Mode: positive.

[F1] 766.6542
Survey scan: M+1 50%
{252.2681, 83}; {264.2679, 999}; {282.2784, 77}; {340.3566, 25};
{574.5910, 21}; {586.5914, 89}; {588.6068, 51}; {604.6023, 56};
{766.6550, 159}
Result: The ion is C46H88NO7+. Likely class: Sphingolipids. Estimated probability 1.00. Elutes at 12.3 min. Energy setting: 25.
Peaks: 252.2681 = C17H34N+; 264.2679 = C18H34N+; 282.2784 = C18H36NO+; 586.5914 = C40H76NO+; 588.6068 = C40H78NO+; 604.6023 = C40H78NO2+; 766.6550 = C46H88NO7+ (precursor)

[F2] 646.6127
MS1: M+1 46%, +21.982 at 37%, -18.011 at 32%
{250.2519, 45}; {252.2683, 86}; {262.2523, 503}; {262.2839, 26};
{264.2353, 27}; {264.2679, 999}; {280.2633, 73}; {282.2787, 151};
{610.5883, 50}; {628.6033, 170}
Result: Level 3: Cer 42:3;O2 | C42H79NO3 | [M+H]+. Elutes at 12.4 min. Energy setting: 25.
Peaks: 252.2683 = C17H34N+; 262.2523 = C18H32N+; 264.2679 = C18H34N+; 280.2633 = C18H34NO+; 282.2787 = C18H36NO+; 628.6033 = C42H78NO2+

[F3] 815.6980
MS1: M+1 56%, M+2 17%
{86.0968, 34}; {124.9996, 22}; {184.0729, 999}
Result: Likely formula C47H95N2O6P ([M+H]+, ion C47H96N2O6P+). Estimated probability 0.95. Elutes at 12.4 min. Energy setting: 25.
Peaks: 184.0729 = C5H15NO4P+

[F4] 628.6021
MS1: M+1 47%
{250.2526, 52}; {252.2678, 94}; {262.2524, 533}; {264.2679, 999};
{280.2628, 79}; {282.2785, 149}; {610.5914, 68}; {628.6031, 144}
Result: The ion is C42H78NO2+. Estimated probability 0.99. Elutes at 12.4 min. Energy setting: 25.
Peaks: 250.2526 = C17H32N+; 262.2524 = C18H32N+; 264.2679 = C18H34N+; 280.2628 = C18H34NO+; 282.2785 = C18H36NO+; 610.5914 = C42H76NO+; 628.6031 = C42H78NO2+ (precursor)

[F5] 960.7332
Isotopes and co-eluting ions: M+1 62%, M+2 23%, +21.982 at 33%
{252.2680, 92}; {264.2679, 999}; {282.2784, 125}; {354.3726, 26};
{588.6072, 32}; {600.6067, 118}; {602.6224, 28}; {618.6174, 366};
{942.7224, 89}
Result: Likely formula C53H101NO13 ([M+H]+, ion C53H102NO13+). Estimated probability 1.00. Elutes at 12.4 min. Energy setting: 25.
Peaks: 252.2680 = C17H34N+; 264.2679 = C18H34N+; 282.2784 = C18H36NO+; 600.6067 = C41H78NO+; 618.6174 = C41H80NO2+; 942.7224 = C53H100NO12+

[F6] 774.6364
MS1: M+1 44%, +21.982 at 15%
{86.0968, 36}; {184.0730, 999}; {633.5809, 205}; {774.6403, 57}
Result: Level 3: PC O-36:1 | C44H88NO7P | [M+H]+. Elutes at 12.4 min. Energy setting: 25.
Peaks: 184.0730 = C5H15NO4P+; 633.5809 = C41H77O4+; 774.6403 = C44H89NO7P+ (precursor)

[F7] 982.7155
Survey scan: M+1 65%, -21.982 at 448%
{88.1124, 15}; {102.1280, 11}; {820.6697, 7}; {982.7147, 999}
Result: [M+Na]+ of Hex2Cer 41:1;O2, C53H101NO13. Another ion of the same compound would help confirm this. Estimated probability 0.92. Elutes at 12.5 min. Energy setting: 25.
Peaks: 88.1124 = C5H14N+; 102.1280 = C6H16N+; 820.6697 = C49H90NO8+; 982.7147 = C53H101NNaO13+ (precursor)

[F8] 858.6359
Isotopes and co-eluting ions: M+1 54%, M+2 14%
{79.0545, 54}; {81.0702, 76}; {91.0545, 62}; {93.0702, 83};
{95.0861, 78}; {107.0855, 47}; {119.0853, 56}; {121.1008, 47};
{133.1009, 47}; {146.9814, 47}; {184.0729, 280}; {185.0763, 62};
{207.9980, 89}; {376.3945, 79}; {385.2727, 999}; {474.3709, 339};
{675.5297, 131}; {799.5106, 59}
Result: The ion is C51H89NO7P+. Estimated probability 0.98. Elutes at 12.5 min. Energy setting: 25.
Peaks: 79.0545 = C6H7+; 81.0702 = C6H9+; 91.0545 = C7H7+; 93.0702 = C7H9+; 95.0861 = C7H11+; 107.0855 = C8H11+; 119.0853 = C9H11+; 121.1008 = C9H13+; 133.1009 = C10H13+; 184.0729 = C5H15NO4P+; 376.3945 = C26H50N+; 474.3709 = C26H53NO4P+

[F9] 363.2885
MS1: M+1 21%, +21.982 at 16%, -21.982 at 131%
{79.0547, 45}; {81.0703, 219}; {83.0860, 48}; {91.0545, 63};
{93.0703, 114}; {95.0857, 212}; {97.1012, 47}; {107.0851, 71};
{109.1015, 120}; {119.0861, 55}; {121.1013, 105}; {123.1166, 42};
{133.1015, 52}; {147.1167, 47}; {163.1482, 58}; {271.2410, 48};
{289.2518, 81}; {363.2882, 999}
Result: The ion is C23H39O3+. Possibly formed in the source. Estimated probability 0.92. Elutes at 12.5 min. Energy setting: 25.
Peaks: 79.0547 = C6H7+; 81.0703 = C6H9+; 83.0860 = C6H11+; 91.0545 = C7H7+; 93.0703 = C7H9+; 95.0857 = C7H11+; 97.1012 = C7H13+; 107.0851 = C8H11+; 109.1015 = C8H13+; 119.0861 = C9H11+; 121.1013 = C9H13+; 123.1166 = C9H15+; 133.1015 = C10H13+; 147.1167 = C11H15+; 163.1482 = C12H19+; 363.2882 = C23H39O3+ (precursor)

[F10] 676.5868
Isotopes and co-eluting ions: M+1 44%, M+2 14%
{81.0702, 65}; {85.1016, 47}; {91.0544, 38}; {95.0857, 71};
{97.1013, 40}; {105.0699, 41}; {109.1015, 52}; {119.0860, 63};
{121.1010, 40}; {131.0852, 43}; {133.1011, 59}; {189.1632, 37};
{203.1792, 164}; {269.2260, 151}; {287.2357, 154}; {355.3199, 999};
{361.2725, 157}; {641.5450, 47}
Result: Likely formula C42H74O5 ([M+NH4]+, ion C42H78NO5+). Likely class: Glycerolipids. Estimated probability 1.00. Elutes at 12.5 min. Energy setting: 25.
Peaks: 81.0702 = C6H9+; 85.1016 = C6H13+; 95.0857 = C7H11+; 105.0699 = C8H9+; 109.1015 = C8H13+; 119.0860 = C9H11+; 121.1010 = C9H13+; 131.0852 = C10H11+; 133.1011 = C10H13+; 203.1792 = C15H23+; 269.2260 = C20H29+; 355.3199 = C22H43O3+

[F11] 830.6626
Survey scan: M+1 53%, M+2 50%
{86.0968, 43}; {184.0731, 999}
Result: Fragments are those of a phosphatidylcholine. Mass fits PC 39:1, C47H92NO8P, as [M+H]+. Elutes at 12.5 min. Energy setting: 25.
Peaks: 86.0968 = C5H12N+; 184.0731 = C5H15NO4P+

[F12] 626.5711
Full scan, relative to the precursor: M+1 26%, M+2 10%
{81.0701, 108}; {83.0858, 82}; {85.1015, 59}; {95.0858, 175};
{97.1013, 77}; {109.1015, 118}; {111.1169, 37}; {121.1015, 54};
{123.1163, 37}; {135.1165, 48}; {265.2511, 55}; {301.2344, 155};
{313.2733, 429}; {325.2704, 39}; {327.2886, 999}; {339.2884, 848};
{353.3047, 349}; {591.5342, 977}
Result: DG 35:1, C38H72O5, [M+NH4]+; diacylglycerol by its class-specific fragments. Elutes at 12.5 min. Energy setting: 25.
Peaks: 81.0701 = C6H9+; 83.0858 = C6H11+; 85.1015 = C6H13+; 95.0858 = C7H11+; 97.1013 = C7H13+; 109.1015 = C8H13+; 121.1015 = C9H13+; 135.1165 = C10H15+; 313.2733 = C19H37O3+; 327.2886 = C20H39O3+; 353.3047 = C22H41O3+; 591.5342 = C38H71O4+

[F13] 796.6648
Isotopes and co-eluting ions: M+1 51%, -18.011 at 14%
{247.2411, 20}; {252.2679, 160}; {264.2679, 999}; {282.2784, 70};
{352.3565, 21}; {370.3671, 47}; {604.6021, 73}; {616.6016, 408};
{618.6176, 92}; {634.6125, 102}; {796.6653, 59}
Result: [M+H]+ of HexCer 18:1;O2/23:1, C47H89NO8 (rule-based lipid annotation). Double-bond positions are not determined. Elutes at 12.6 min. Energy setting: 25.
Peaks: 252.2679 = C17H34N+; 264.2679 = C18H34N+; 282.2784 = C18H36NO+; 370.3671 = C23H48NO2+; 604.6021 = C40H78NO2+; 616.6016 = C41H78NO2+; 618.6176 = C41H80NO2+; 634.6125 = C41H80NO3+; 796.6653 = C47H90NO8+ (precursor)

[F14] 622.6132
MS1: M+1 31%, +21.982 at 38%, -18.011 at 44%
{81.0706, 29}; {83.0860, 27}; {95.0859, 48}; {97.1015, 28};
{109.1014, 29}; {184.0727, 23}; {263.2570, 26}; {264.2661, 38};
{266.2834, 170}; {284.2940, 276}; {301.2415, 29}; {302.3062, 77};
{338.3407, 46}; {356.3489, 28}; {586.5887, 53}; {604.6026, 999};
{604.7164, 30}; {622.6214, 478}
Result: Likely formula C40H79NO3 ([M+H]+, ion C40H80NO3+). Estimated probability 0.96. Elutes at 12.6 min. Energy setting: 25.
Peaks: 95.0859 = C7H11+; 284.2940 = C18H38NO+; 302.3062 = C18H40NO2+; 604.6026 = C40H78NO2+; 622.6214 = C40H80NO3+ (precursor)

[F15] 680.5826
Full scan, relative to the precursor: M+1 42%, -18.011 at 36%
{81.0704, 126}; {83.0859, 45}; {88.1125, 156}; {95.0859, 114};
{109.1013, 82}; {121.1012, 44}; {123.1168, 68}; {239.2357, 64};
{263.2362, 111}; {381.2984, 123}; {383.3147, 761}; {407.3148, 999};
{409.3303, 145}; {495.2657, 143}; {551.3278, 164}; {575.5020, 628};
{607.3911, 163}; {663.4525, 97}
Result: The ion is C41H78NO6+. Likely class: Glycerolipids. Estimated probability 0.98. Elutes at 12.6 min. Energy setting: 25.
Peaks: 81.0704 = C6H9+; 83.0859 = C6H11+; 95.0859 = C7H11+; 109.1013 = C8H13+; 121.1012 = C9H13+; 123.1168 = C9H15+; 263.2362 = C18H31O+; 383.3147 = C23H43O4+; 407.3148 = C25H43O4+; 409.3303 = C25H45O4+; 575.5020 = C37H67O4+

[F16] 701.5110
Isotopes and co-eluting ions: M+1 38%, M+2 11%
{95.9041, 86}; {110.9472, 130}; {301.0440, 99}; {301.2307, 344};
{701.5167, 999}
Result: Ion formula probably C41H74KO6+. Elutes at 12.7 min. Energy setting: 25.
Peaks: 110.9472 = C2KO3+; 301.2307 = C19H34K+; 701.5167 = C41H74KO6+ (precursor)

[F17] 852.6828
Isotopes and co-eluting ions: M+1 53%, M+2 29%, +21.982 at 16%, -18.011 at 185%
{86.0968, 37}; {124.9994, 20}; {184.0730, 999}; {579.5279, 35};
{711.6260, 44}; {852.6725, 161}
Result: [M+H]+ of PC O-42:4, C50H94NO7P (rule-based lipid annotation). Elutes at 12.7 min. Energy setting: 25.
Peaks: 184.0730 = C5H15NO4P+

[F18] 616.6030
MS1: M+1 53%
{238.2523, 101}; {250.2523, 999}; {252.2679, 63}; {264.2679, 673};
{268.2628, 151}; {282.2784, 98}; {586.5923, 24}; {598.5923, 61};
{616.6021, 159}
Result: The ion is C41H78NO2+. Estimated probability 0.99. Elutes at 12.7 min. Energy setting: 25.
Peaks: 238.2523 = C16H32N+; 250.2523 = C17H32N+; 252.2679 = C17H34N+; 264.2679 = C18H34N+; 268.2628 = C17H34NO+; 282.2784 = C18H36NO+; 598.5923 = C41H76NO+; 616.6021 = C41H78NO2+ (precursor)

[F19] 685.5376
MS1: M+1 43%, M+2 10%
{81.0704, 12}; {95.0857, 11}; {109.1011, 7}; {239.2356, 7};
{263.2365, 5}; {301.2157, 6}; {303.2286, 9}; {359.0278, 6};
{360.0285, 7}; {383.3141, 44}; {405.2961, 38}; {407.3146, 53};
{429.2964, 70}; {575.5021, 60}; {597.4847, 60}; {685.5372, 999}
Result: Likely formula C41H74O6 ([M+Na]+, ion C41H74NaO6+). Estimated probability 0.98. Elutes at 12.7 min. Energy setting: 25.
Peaks: 81.0704 = C6H9+; 95.0857 = C7H11+; 109.1011 = C8H13+; 263.2365 = C18H31O+; 303.2286 = C18H32NaO2+; 383.3141 = C21H44NaO4+; 429.2964 = C25H42NaO4+; 597.4847 = C37H66NaO4+; 685.5372 = C41H74NaO6+ (precursor)

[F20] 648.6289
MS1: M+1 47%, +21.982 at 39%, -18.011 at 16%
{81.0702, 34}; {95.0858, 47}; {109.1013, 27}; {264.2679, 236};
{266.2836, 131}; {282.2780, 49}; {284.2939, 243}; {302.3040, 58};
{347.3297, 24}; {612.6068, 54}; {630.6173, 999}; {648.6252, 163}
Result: The ion is C42H82NO3+. Estimated probability 1.00. Elutes at 12.7 min. Energy setting: 25.
Peaks: 95.0858 = C7H11+; 264.2679 = C18H34N+; 266.2836 = C18H36N+; 612.6068 = C42H78NO+; 630.6173 = C42H80NO2+; 648.6252 = C42H82NO3+ (precursor)

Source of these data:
Organism or sample type: Mus musculus
Mass spectrometer: Thermo Q Exactive Plus Orbitrap
Run details: time: 3 h NAC; method: positive mode, reversed phase C18; material: liver; genotype: wild type; treatment: 24 h fasting then N-acetylcysteine; chromatography: Reversed phase; ACQUITY UPLC CSH C18 (100 x 2.1mm,1.7um)
Data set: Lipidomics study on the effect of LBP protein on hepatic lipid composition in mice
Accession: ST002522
